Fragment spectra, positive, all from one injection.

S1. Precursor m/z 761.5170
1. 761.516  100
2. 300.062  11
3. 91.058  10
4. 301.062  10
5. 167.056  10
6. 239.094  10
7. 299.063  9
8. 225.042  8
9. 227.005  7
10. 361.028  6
No confident match or formula. RT = 6.3 min

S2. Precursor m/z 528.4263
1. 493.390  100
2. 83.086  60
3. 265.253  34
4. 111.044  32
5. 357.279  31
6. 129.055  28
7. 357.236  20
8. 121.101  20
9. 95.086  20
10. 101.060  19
Likely formula C30H54O6 ([M+NH4]+, ion C30H58NO6+). RT = 6.0 min

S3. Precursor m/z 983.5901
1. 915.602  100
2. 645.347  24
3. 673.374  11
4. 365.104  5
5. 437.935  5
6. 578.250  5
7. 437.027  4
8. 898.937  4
No confident match or formula. RT = 6.9 min

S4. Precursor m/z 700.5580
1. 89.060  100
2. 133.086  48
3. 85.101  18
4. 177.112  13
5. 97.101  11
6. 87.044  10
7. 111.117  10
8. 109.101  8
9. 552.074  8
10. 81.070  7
Likely formula C36H74O11 ([M+NH4]+, ion C36H78NO11+). Class: Organooxygen compounds. RT = 5.9 min.
Structure candidates for C36H74O11 [M+NH4]+, most likely first: 0.50 CCCCCCCCCCCCCCCCOCCOCCOCCOCCOCCOCCOCCOCCOCCOCCO | 0.50 something else

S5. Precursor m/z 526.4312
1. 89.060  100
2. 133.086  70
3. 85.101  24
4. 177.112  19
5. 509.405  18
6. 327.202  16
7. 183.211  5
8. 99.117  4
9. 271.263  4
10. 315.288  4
Likely formula C27H56O8 ([M+NH4]+, ion C27H60NO8+). RT = 5.5 min.
Structure candidates for C27H56O8 [M+NH4]+, most likely first: 0.19 CCCCCCCCCCCCCOCCOCCOCCOCCOCCOCCOCCO | 0.10 CCCCCCCCCCCC(C)OCCOCCOCCOCCOCCOCCOCCO (in silico) | 0.71 something else

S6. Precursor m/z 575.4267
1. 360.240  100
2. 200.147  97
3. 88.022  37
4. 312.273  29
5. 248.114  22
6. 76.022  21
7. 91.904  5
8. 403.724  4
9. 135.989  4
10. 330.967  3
No confident match or formula. RT = 6.0 min

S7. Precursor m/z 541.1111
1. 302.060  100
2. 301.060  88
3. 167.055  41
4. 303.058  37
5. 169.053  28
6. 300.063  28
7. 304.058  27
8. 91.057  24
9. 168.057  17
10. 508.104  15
No annotation. RT = 6.7 min

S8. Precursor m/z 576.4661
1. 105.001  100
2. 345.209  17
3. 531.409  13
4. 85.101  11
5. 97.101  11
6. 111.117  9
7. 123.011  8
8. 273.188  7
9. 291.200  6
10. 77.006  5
Likely formula C32H62O5S ([M+NH4]+, ion C32H66NO5S+). RT = 6.5 min

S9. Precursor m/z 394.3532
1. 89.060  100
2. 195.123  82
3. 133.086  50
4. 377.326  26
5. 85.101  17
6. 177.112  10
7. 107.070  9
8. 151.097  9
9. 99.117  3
Likely formula C21H44O5 ([M+NH4]+, ion C21H48NO5+). Class: Organooxygen compounds. RT = 5.6 min.
Structure candidates for C21H44O5 [M+NH4]+, most likely first: 0.13 2-[2-[2-(2-tridecoxyethoxy)ethoxy]ethoxy]ethanol, CCCCCCCCCCCCCOCCOCCOCCOCCO | 0.06 2-[2-[2-(2-tridecan-7-yloxyethoxy)ethoxy]ethoxy]ethanol, CCCCCCC(CCCCCC)OCCOCCOCCOCCO | 0.04 CCCCCCCCCCCC(C)OCCOCCOCCOCCO (in silico) | 0.77 something else

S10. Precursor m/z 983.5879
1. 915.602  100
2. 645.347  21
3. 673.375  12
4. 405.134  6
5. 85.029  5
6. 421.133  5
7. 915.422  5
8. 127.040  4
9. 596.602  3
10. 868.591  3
No annotation. RT = 6.9 min

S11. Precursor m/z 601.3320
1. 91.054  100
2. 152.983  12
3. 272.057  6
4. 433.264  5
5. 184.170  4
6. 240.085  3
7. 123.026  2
Unknown. RT = 6.4 min

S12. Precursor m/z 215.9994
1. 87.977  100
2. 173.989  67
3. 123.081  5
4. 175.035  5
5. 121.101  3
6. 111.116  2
Unknown. RT = 6.8 min

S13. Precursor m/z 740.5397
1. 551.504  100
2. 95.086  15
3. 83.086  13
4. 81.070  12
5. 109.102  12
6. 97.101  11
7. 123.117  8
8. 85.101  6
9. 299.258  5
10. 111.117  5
Likely formula C38H75O10P ([M+NH4]+, ion C38H79NO10P+). Class: Glycerophospholipids. RT = 6.0 min

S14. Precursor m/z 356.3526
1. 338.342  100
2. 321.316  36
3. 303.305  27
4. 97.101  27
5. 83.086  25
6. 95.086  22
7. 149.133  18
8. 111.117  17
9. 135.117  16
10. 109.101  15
The ion is C22H46NO2+. RT = 5.7 min

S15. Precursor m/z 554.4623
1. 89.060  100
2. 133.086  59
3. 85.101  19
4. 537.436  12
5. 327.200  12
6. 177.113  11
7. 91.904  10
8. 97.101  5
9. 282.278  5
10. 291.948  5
Likely formula C29H60O8 ([M+NH4]+, ion C29H64NO8+). RT = 5.8 min.
Structure candidates for C29H60O8 [M+NH4]+, most likely first: 0.48 CCCCCCCCCCCCCCCOCCOCCOCCOCCOCCOCCOCCO | 0.52 something else

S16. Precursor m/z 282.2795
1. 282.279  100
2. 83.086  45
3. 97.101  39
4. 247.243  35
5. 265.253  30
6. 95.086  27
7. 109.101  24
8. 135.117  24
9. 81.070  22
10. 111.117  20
Lipid FA 18:1 amide (C18H35NO, [M+H]+), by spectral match. The chain is known only by its carbons and double bonds. RT = 5.7 min

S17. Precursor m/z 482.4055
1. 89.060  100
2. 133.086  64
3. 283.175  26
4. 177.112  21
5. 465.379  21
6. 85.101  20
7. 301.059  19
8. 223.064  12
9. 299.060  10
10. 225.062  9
Likely formula C25H52O7 ([M+NH4]+, ion C25H56NO7+). RT = 5.5 min.
Structure candidates for C25H52O7 [M+NH4]+, most likely first: 0.30 CCCCCCCCCCCCCOCCOCCOCCOCCOCCOCCO | 0.12 CC(C)CCCCCCCCCCOCCOCCOCCOCCOCCOCCO | 0.58 something else

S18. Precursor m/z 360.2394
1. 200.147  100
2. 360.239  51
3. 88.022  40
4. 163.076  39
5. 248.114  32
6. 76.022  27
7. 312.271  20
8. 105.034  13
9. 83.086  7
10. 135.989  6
No confident match or formula. RT = 6.0 min

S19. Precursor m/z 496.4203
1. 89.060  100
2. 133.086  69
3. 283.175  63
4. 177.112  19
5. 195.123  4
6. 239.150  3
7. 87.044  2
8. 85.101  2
Likely formula C26H54O7 ([M+NH4]+, ion C26H58NO7+). RT = 5.7 min.
Structure candidates for C26H54O7 [M+NH4]+, most likely first: 0.30 3,6,9,12,15,18-Hexaoxadotriacontan-1-ol, CCCCCCCCCCCCCCOCCOCCOCCOCCOCCOCCO | 0.07 CCCCCCCCCCCCC(C)OCCOCCOCCOCCOCCOCCO (in silico) | 0.63 something else

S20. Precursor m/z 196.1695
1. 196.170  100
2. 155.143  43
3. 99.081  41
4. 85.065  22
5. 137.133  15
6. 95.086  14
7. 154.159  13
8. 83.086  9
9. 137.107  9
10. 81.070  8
The ion is C12H22NO+. RT = 7.7 min

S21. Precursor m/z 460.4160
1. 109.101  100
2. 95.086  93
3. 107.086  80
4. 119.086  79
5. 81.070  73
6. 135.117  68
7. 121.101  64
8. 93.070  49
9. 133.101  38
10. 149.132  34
Likely formula C30H50O2 ([M+NH4]+, ion C30H54NO2+). RT = 6.1 min.
Structure candidates for C30H50O2 [M+NH4]+, most likely first: 0.20 diepoxysqualene, CC(=CCCC=C(C)CCC=C(C)CCC1OC1(C)C)CCC=C(C)CCC1OC1(C)C | 0.03 CC(=CCCC=C(C)CCC1OC1(C)C)CCC=C(C)CCC=C(C)CCC1OC1(C)C | 0.77 something else

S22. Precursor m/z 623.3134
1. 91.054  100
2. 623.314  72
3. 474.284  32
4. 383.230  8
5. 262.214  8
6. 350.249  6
Unknown. RT = 6.4 min

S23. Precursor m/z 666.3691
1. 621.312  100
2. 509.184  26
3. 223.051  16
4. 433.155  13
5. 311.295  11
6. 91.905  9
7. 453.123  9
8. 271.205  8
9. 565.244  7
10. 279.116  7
Not annotated. RT = 5.9 min

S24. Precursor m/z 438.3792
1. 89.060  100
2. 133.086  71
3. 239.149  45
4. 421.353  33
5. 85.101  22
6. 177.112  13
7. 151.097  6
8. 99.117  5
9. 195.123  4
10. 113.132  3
Likely formula C23H48O6 ([M+NH4]+, ion C23H52NO6+). Class: Organooxygen compounds. RT = 5.5 min.
Structure candidates for C23H48O6 [M+NH4]+, most likely first: 0.30 2-[2-[2-[2-(2-tridecoxyethoxy)ethoxy]ethoxy]ethoxy]ethanol, CCCCCCCCCCCCCOCCOCCOCCOCCOCCO | 0.70 something else

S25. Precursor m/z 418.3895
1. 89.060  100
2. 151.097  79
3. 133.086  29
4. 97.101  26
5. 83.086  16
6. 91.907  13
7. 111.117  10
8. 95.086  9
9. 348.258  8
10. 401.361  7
Likely formula C24H48O4 ([M+NH4]+, ion C24H52NO4+). Class: Organooxygen compounds. RT = 6.0 min.
Structure candidates for C24H48O4 [M+NH4]+, most likely first: 0.44 2-[2-[2-[(Z)-octadec-9-enoxy]ethoxy]ethoxy]ethanol, CCCCCCCCC=CCCCCCCCCOCCOCCOCCO | 0.56 something else

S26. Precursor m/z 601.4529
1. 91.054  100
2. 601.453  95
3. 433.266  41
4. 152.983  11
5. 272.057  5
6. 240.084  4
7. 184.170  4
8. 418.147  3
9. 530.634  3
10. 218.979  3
Not annotated. RT = 6.5 min

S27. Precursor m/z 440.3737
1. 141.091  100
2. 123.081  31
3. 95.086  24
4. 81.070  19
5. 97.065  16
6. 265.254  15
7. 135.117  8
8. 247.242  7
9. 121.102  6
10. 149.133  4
Likely formula C26H46O4 ([M+NH4]+, ion C26H50NO4+). RT = 6.0 min

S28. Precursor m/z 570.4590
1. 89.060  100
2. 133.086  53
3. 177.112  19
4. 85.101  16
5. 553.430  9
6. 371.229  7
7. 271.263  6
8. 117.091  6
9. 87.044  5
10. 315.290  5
Level 3: related to the [M+NH4]+ ion of Polidocanol, CCCCCCCCCCCCOCCOCCOCCOCCOCCOCCOCCOCCOCCO, with -CH2O (-30.0106 Da). 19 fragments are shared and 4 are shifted. So [M+NH4]+ of C29H60O9. The scaffold is a hypothesis. RT = 5.6 min

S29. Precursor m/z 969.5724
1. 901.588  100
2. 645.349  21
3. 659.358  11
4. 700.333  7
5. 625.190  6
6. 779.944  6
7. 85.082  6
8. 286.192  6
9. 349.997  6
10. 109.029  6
Unknown. RT = 6.6 min

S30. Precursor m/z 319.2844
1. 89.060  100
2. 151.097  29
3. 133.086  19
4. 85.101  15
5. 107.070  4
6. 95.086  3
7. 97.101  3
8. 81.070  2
Tentative: Triethylene Glycol Monododecyl Ether (C18H38O4, [M+H]+), CCCCCCCCCCCCOCCOCCOCCO, or a close isomer. The spectrum does not place double bonds or branches. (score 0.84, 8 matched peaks). RT = 5.5 min

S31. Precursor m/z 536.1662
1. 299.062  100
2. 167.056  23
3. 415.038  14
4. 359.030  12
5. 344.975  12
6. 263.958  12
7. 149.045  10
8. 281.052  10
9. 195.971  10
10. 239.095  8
Unassigned. RT = 6.8 min

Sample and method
Source: Bacillus subtilis
Mass spectrometer: Q Exactive
Title: Bacillus-Fungus interaction IV
Keywords: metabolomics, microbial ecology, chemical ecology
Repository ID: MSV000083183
